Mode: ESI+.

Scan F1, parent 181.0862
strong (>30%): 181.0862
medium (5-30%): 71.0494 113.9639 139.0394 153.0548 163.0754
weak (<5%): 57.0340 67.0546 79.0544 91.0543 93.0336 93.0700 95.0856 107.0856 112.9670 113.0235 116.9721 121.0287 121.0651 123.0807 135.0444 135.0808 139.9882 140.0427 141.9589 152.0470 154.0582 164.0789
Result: Composition C10H13O3+; not identified further. (p = 1.00). It comes off at 3.9 min.
Peak formulas, by exact mass: 57.0340 = C3H5O+ | 67.0546 = C5H7+ | 71.0494 = C4H7O+ | 79.0544 = C6H7+ | 91.0543 = C7H7+ loss of C3H6O3 | 93.0336 = C6H5O+ loss of C4H8O2 | 93.0700 = C7H9+ loss of C3H4O3 | 95.0856 = C7H11+ loss of C3H2O3 | 107.0856 = C8H11+ loss of C2H2O3 | 113.0235 = C5H5O3+ loss of C5H8 | 121.0287 = C7H5O2+ loss of C3H8O | 121.0651 = C8H9O+ loss of C2H4O2 | 123.0807 = C8H11O+ loss of C2H2O2 | 135.0444 = C8H7O2+ loss of C2H6O | 135.0808 = C9H11O+ loss of CH2O2 | 139.0394 = C7H7O3+ loss of C3H6 | 153.0548 = C8H9O3+ loss of C2H4 | 163.0754 = C10H11O2+ loss of H2O | 181.0862 = C10H13O3+ (precursor)

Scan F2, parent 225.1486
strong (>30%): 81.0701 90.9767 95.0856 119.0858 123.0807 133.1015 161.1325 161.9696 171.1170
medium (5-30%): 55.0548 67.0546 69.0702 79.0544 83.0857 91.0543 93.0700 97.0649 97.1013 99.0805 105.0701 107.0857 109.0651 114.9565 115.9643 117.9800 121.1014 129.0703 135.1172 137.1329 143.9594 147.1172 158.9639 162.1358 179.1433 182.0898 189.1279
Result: Composition C13H21O3+; not identified further. (p = 1.00). It comes off at 4.0 min.
Peak formulas, by exact mass: 55.0548 = C4H7+ | 67.0546 = C5H7+ | 69.0702 = C5H9+ | 79.0544 = C6H7+ | 81.0701 = C6H9+ | 83.0857 = C6H11+ | 91.0543 = C7H7+ | 93.0700 = C7H9+ | 95.0856 = C7H11+ | 97.0649 = C6H9O+ | 97.1013 = C7H13+ | 99.0805 = C6H11O+ | 105.0701 = C8H9+ | 107.0857 = C8H11+ | 109.0651 = C7H9O+ | 119.0858 = C9H11+ | 121.1014 = C9H13+ | 123.0807 = C8H11O+ | 129.0703 = C10H9+ loss of C3H12O3 | 133.1015 = C10H13+ loss of C3H8O3 | 135.1172 = C10H15+ loss of C3H6O3 | 137.1329 = C10H17+ loss of C3H4O3 | 147.1172 = C11H15+ loss of C2H6O3 | 161.1325 = C12H17+ loss of CH2O2 + H2O | 171.1170 = C13H15+ loss of 3 H2O | 179.1433 = C12H19O+ loss of CH2O2 | 189.1279 = C13H17O+ loss of 2 H2O

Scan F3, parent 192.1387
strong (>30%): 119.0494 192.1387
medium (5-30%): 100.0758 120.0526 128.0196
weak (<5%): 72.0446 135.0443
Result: Composition C12H18NO+; not identified further. Class: Benzene and substituted derivatives. (p = 1.00). It comes off at 4.0 min.
Peak formulas, by exact mass: 72.0446 = C3H6NO+ | 100.0758 = C5H10NO+ loss of C7H8 | 119.0494 = C8H7O+ loss of C4H11N | 192.1387 = C12H18NO+ (precursor)

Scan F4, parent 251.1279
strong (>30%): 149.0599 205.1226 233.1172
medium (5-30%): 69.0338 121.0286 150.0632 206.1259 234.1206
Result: Likely formula C14H18O4 ([M+H]+, ion C14H19O4+). (p = 0.99). It comes off at 4.0 min.
Ranked candidates for C14H18O4 [M+H]+: 5-(4-ethoxyphenyl)-3-methyl-5-oxopentanoic acid, CCOc1ccc(C(=O)CC(C)CC(=O)O)cc1 (0.22) | 6-(4-ethoxyphenyl)-6-oxohexanoic acid, CCOc1ccc(C(=O)CCCCC(=O)O)cc1 (0.17) | something else (0.61)
Peak formulas, by exact mass: 69.0338 = C4H5O+ | 121.0286 = C7H5O2+ | 149.0599 = C9H9O2+ | 205.1226 = C13H17O2+ loss of CH2O2 | 233.1172 = C14H17O3+ loss of H2O

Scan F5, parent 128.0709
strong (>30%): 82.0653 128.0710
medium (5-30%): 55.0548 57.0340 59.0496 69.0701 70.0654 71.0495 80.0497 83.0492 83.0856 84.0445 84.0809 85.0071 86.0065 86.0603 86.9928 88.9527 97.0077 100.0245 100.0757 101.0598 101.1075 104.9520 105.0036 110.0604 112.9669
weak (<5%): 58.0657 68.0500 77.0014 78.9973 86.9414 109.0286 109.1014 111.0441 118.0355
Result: Composition C6H10NO2+; not identified further. (p = 1.00). It comes off at 4.0 min.
Ranked candidates for C6H11NO3 [M+H-H2O]+: Allysine, NC(CCCC=O)C(=O)O (0.09) | 4-amino-5-oxohexanoic acid, CC(=O)C(N)CCC(=O)O (0.05) | something else (0.86)
Peak formulas, by exact mass: 55.0548 = C4H7+ loss of C2H3NO2 | 57.0340 = C3H5O+ loss of C3H5NO | 58.0657 = C3H8N+ loss of C3H2O2 | 59.0496 = C3H7O+ loss of C3H3NO | 68.0500 = C4H6N+ loss of C2H4O2 | 69.0701 = C5H9+ loss of CHNO2 | 70.0654 = C4H8N+ loss of C2H2O2 | 71.0495 = C4H7O+ loss of C2H3NO | 80.0497 = C5H6N+ loss of CH4O2 | 82.0653 = C5H8N+ loss of CH2O2 | 83.0492 = C5H7O+ loss of CH3NO | 84.0445 = C4H6NO+ loss of C2H4O | 84.0809 = C5H10N+ loss of CO2 | 86.0603 = C4H8NO+ loss of C2H2O | 100.0757 = C5H10NO+ loss of CO | 101.0598 = C5H9O2+ loss of HCN | 110.0604 = C6H8NO+ loss of H2O | 111.0441 = C6H7O2+ loss of NH3 | 128.0710 = C6H10NO2+ (precursor)

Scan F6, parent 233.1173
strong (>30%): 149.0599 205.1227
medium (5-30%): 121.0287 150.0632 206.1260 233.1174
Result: Composition C14H17O3+; not identified further. (p = 1.00). It comes off at 4.1 min.
Peak formulas, by exact mass: 121.0287 = C7H5O2+ | 149.0599 = C9H9O2+ loss of C5H8O | 205.1227 = C13H17O2+ loss of CO | 233.1174 = C14H17O3+ (precursor)

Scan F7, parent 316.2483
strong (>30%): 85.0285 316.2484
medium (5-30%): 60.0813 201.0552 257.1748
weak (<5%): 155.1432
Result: Lipid CAR 10:0 (C17H33NO4, [M+H]+), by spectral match. It comes off at 4.1 min.
Peak formulas, by exact mass: 60.0813 = C3H10N+ | 85.0285 = C4H5O2+ | 155.1432 = C10H19O+ | 257.1748 = C14H25O4+ loss of C3H9N | 316.2484 = C17H34NO4+ (precursor)

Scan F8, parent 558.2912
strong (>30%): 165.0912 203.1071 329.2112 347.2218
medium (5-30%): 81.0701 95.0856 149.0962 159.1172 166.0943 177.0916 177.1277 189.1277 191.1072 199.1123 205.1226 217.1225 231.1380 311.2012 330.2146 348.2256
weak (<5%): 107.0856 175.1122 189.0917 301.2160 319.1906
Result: Likely formula C27H40O11 ([M+NH4]+, ion C27H44NO11+). (p = 0.98). It comes off at 4.1 min.
Peak formulas, by exact mass: 81.0701 = C6H9+ | 95.0856 = C7H11+ | 107.0856 = C8H11+ | 149.0962 = C10H13O+ | 159.1172 = C12H15+ | 165.0912 = C10H13O2+ | 175.1122 = C12H15O+ | 177.0916 = C11H13O2+ | 177.1277 = C12H17O+ | 189.0917 = C12H13O2+ | 189.1277 = C13H17O+ | 191.1072 = C12H15O2+ | 199.1123 = C14H15O+ | 203.1071 = C13H15O2+ | 205.1226 = C13H17O2+ | 217.1225 = C14H17O2+ | 231.1380 = C15H19O2+ | 301.2160 = C20H29O2+ | 319.1906 = C19H27O4+ | 329.2112 = C21H29O3+ | 347.2218 = C21H31O4+

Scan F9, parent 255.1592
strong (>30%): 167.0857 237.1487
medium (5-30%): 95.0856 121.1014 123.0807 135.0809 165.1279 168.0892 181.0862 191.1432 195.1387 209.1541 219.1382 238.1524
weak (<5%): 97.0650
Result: Likely formula C14H22O4 ([M+H]+, ion C14H23O4+). (p = 0.96). It comes off at 4.1 min.
Peak formulas, by exact mass: 95.0856 = C7H11+ | 97.0650 = C6H9O+ | 121.1014 = C9H13+ | 123.0807 = C8H11O+ | 135.0809 = C9H11O+ | 165.1279 = C11H17O+ loss of C3H6O3 | 167.0857 = C13H11+ loss of CH12O4 | 181.0862 = C10H13O3+ loss of C4H10O | 191.1432 = C13H19O+ loss of CH2O2 + H2O | 195.1387 = C12H19O2+ loss of C2H4O2 | 209.1541 = C13H21O2+ loss of CH2O2 | 219.1382 = C14H19O2+ loss of 2 H2O | 237.1487 = C14H21O3+ loss of H2O

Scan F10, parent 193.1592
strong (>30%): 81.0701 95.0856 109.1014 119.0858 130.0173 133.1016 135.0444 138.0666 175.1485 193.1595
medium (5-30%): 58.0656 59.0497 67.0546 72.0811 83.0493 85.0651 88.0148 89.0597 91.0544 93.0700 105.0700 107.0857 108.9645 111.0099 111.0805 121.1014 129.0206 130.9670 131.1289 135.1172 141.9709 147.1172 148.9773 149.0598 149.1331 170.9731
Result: Composition C13H21O+; not identified further. (p = 0.98). It comes off at 4.1 min.
Ranked candidates for C13H20O [M+H]+: trideca-4,7,10-trienal, CCC=CCC=CCC=CCCC=O (0.10) | something else (0.90)
Peak formulas, by exact mass: 59.0497 = C3H7O+ | 67.0546 = C5H7+ | 81.0701 = C6H9+ | 83.0493 = C5H7O+ | 85.0651 = C5H9O+ | 91.0544 = C7H7+ | 93.0700 = C7H9+ | 95.0856 = C7H11+ loss of C6H10O | 105.0700 = C8H9+ loss of C5H12O | 107.0857 = C8H11+ loss of C5H10O | 109.1014 = C8H13+ loss of C5H8O | 111.0805 = C7H11O+ loss of C6H10 | 119.0858 = C9H11+ loss of C4H10O | 121.1014 = C9H13+ loss of C4H8O | 133.1016 = C10H13+ loss of C3H8O | 135.1172 = C10H15+ loss of C3H6O | 147.1172 = C11H15+ loss of C2H6O | 149.1331 = C11H17+ loss of C2H4O | 175.1485 = C13H19+ loss of H2O | 193.1595 = C13H21O+ (precursor)

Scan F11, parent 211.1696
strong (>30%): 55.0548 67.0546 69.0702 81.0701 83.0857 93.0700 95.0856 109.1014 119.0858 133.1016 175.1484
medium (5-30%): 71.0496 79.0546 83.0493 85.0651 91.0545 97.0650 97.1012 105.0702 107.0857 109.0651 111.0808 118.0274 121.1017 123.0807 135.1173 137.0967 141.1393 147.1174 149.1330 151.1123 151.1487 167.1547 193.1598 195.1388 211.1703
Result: Composition C13H23O2+; not identified further. (p = 1.00). It comes off at 4.1 min.
Peak formulas, by exact mass: 55.0548 = C4H7+ | 67.0546 = C5H7+ | 69.0702 = C5H9+ | 71.0496 = C4H7O+ | 79.0546 = C6H7+ | 81.0701 = C6H9+ | 83.0493 = C5H7O+ | 83.0857 = C6H11+ | 85.0651 = C5H9O+ | 91.0545 = C7H7+ | 93.0700 = C7H9+ | 95.0856 = C7H11+ | 97.0650 = C6H9O+ | 97.1012 = C7H13+ | 105.0702 = C8H9+ | 107.0857 = C8H11+ | 109.0651 = C7H9O+ | 109.1014 = C8H13+ | 111.0808 = C7H11O+ | 121.1017 = C9H13+ loss of C4H10O2 | 123.0807 = C8H11O+ loss of C5H12O | 133.1016 = C10H13+ loss of C3H10O2 | 135.1173 = C10H15+ loss of C3H8O2 | 137.0967 = C9H13O+ loss of C4H10O | 147.1174 = C11H15+ loss of C2H8O2 | 149.1330 = C11H17+ loss of C2H6O2 | 151.1123 = C10H15O+ loss of C3H8O | 151.1487 = C11H19+ loss of C2H4O2 | 175.1484 = C13H19+ loss of 2 H2O | 193.1598 = C13H21O+ loss of H2O | 195.1388 = C12H19O2+ loss of CH4 | 211.1703 = C13H23O2+ (precursor)

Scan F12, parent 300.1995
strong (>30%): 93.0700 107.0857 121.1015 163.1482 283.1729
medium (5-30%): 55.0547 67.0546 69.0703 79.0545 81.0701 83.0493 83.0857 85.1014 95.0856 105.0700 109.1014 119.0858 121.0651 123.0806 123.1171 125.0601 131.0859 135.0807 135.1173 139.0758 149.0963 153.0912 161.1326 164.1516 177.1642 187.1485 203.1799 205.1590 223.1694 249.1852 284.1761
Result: Composition C16H30NO2S+; not identified further. (p = 0.93). It comes off at 4.2 min.
Peak formulas, by exact mass: 55.0547 = C4H7+ | 67.0546 = C5H7+ | 69.0703 = C5H9+ | 79.0545 = C6H7+ | 81.0701 = C6H9+ | 83.0493 = C5H7O+ | 83.0857 = C6H11+ | 85.1014 = C6H13+ | 93.0700 = C7H9+ | 95.0856 = C7H11+ | 105.0700 = C8H9+ | 107.0857 = C8H11+ | 109.1014 = C8H13+ | 119.0858 = C9H11+ | 121.0651 = C8H9O+ | 121.1015 = C9H13+ | 123.0806 = C8H11O+ | 123.1171 = C9H15+ | 125.0601 = C7H9O2+ | 131.0859 = C10H11+ | 135.0807 = C9H11O+ | 135.1173 = C10H15+ | 139.0758 = C8H11O2+ | 149.0963 = C10H13O+ | 153.0912 = C9H13O2+ | 161.1326 = C12H17+ | 163.1482 = C12H19+ | 177.1642 = C13H21+ | 187.1485 = C14H19+ | 203.1799 = C15H23+ loss of CH7NO2S | 205.1590 = C14H21O+ loss of C2H9NOS | 223.1694 = C14H23O2+ loss of C2H7NS | 249.1852 = C16H25O2+ loss of H5NS | 283.1729 = C16H27O2S+ loss of NH3

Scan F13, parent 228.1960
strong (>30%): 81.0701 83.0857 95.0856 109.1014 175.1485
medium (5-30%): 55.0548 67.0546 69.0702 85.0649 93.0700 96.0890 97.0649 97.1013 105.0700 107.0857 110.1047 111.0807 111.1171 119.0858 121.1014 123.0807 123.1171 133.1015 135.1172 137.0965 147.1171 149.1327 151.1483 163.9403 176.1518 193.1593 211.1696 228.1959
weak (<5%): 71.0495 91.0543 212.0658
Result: Composition C13H26NO2+; not identified further. Class: Fatty Acyls. (p = 1.00). It comes off at 4.2 min.
Peak formulas, by exact mass: 55.0548 = C4H7+ | 67.0546 = C5H7+ | 69.0702 = C5H9+ | 71.0495 = C4H7O+ | 81.0701 = C6H9+ | 83.0857 = C6H11+ | 85.0649 = C5H9O+ | 91.0543 = C7H7+ | 93.0700 = C7H9+ | 95.0856 = C7H11+ | 97.0649 = C6H9O+ | 97.1013 = C7H13+ | 105.0700 = C8H9+ | 107.0857 = C8H11+ | 109.1014 = C8H13+ | 111.0807 = C7H11O+ | 111.1171 = C8H15+ | 119.0858 = C9H11+ | 121.1014 = C9H13+ | 123.0807 = C8H11O+ | 123.1171 = C9H15+ | 133.1015 = C10H13+ loss of C3H13NO2 | 135.1172 = C10H15+ loss of C3H11NO2 | 147.1171 = C11H15+ loss of C2H11NO2 | 149.1327 = C11H17+ loss of C2H9NO2 | 151.1483 = C11H19+ loss of C2H7NO2 | 175.1485 = C13H19+ loss of 2 H2O + NH3 | 193.1593 = C13H21O+ loss of H2O + NH3 | 211.1696 = C13H23O2+ loss of NH3 | 228.1959 = C13H26NO2+ (precursor)

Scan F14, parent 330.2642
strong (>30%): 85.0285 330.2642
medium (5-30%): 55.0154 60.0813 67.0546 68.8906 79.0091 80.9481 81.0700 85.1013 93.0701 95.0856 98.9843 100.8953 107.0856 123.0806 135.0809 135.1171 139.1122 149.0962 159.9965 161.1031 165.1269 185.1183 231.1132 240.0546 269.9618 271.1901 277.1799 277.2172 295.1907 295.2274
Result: Level 3: CAR 11:0 | C18H35NO4 | [M+H]+. It comes off at 4.2 min.
Peak formulas, by exact mass: 60.0813 = C3H10N+ | 67.0546 = C5H7+ | 81.0700 = C6H9+ | 85.0285 = C4H5O2+ | 85.1013 = C6H13+ | 93.0701 = C7H9+ | 95.0856 = C7H11+ | 107.0856 = C8H11+ | 123.0806 = C8H11O+ | 135.0809 = C9H11O+ | 135.1171 = C10H15+ | 139.1122 = C9H15O+ | 149.0962 = C10H13O+ | 165.1269 = C11H17O+ | 185.1183 = C10H17O3+ | 271.1901 = C15H27O4+ loss of C3H9N | 277.2172 = C18H29O2+ loss of 2 H2O + NH3 | 295.2274 = C18H31O3+ loss of H2O + NH3 | 330.2642 = C18H36NO4+ (precursor)

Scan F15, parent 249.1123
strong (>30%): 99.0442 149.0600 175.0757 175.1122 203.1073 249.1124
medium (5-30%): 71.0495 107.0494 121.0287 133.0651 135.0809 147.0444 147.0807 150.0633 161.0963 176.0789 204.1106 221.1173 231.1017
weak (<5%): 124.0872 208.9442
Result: Likely formula C14H16O4 ([M+H]+, ion C14H17O4+). (p = 0.77). It comes off at 4.2 min.
Peak formulas, by exact mass: 71.0495 = C4H7O+ | 99.0442 = C5H7O2+ | 107.0494 = C7H7O+ | 121.0287 = C7H5O2+ | 133.0651 = C9H9O+ | 135.0809 = C9H11O+ | 147.0444 = C9H7O2+ | 147.0807 = C10H11O+ | 149.0600 = C9H9O2+ | 161.0963 = C11H13O+ loss of C3H4O3 | 175.0757 = C11H11O2+ loss of C3H6O2 | 175.1122 = C12H15O+ loss of C2H2O3 | 203.1073 = C13H15O2+ loss of CH2O2 | 221.1173 = C13H17O3+ loss of CO | 231.1017 = C14H15O3+ loss of H2O | 249.1124 = C14H17O4+ (precursor)

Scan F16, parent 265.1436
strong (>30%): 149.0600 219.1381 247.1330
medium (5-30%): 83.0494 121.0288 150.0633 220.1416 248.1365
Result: Composition C15H21O4+; not identified further. Class: Organooxygen compounds. (p = 1.00). It comes off at 4.3 min.
Peak formulas, by exact mass: 83.0494 = C5H7O+ | 121.0288 = C7H5O2+ | 149.0600 = C9H9O2+ | 219.1381 = C14H19O2+ loss of CH2O2 | 247.1330 = C15H19O3+ loss of H2O

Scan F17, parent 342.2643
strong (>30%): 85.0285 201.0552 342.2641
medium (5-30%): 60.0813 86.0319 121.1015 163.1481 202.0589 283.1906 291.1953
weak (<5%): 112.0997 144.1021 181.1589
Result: Level 3: CAR 12:1 | C19H35NO4 | [M+H]+. Double-bond position and branching are not determined. It comes off at 4.3 min.
Peak formulas, by exact mass: 60.0813 = C3H10N+ | 85.0285 = C4H5O2+ | 121.1015 = C9H13+ | 144.1021 = C7H14NO2+ | 163.1481 = C12H19+ | 181.1589 = C12H21O+ | 283.1906 = C16H27O4+ loss of C3H9N | 342.2641 = C19H36NO4+ (precursor)

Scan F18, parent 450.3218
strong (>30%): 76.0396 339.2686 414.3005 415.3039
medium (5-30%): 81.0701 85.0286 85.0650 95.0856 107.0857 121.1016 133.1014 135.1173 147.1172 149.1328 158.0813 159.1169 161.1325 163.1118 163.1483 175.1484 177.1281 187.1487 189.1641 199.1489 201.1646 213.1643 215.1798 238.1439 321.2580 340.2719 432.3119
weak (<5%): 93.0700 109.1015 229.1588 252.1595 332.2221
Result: Glycoursodeoxycholic acid, C26H43NO5, [M+H]+, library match (level 2). SMILES CC(CCC(=O)NCC(=O)O)C1CCC2C3C(O)CC4CC(O)CCC4(C)C3CCC12C. It comes off at 4.4 min.
Peak formulas, by exact mass: 76.0396 = C2H6NO2+ | 81.0701 = C6H9+ | 85.0650 = C5H9O+ | 93.0700 = C7H9+ | 95.0856 = C7H11+ | 107.0857 = C8H11+ | 109.1015 = C8H13+ | 121.1016 = C9H13+ | 133.1014 = C10H13+ | 135.1173 = C10H15+ | 147.1172 = C11H15+ | 149.1328 = C11H17+ | 158.0813 = C7H12NO3+ (piece *C(C)CCC(=O)NCC(=O)O) | 159.1169 = C12H15+ | 161.1325 = C12H17+ | 163.1118 = C11H15O+ | 163.1483 = C12H19+ | 175.1484 = C13H19+ | 177.1281 = C12H17O+ | 187.1487 = C14H19+ | 189.1641 = C14H21+ | 199.1489 = C15H19+ | 201.1646 = C15H21+ | 213.1643 = C16H21+ | 215.1798 = C16H23+ | 229.1588 = C16H21O+ | 238.1439 = C13H20NO3+ | 252.1595 = C14H22NO3+ | 321.2580 = C24H33+ | 339.2686 = C24H35O+ | 414.3005 = C26H40NO3+ loss of 2 H2O | 432.3119 = C26H42NO4+ loss of H2O

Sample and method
Organism: Homo sapiens
Mass spectrometer: Q Exactive
Study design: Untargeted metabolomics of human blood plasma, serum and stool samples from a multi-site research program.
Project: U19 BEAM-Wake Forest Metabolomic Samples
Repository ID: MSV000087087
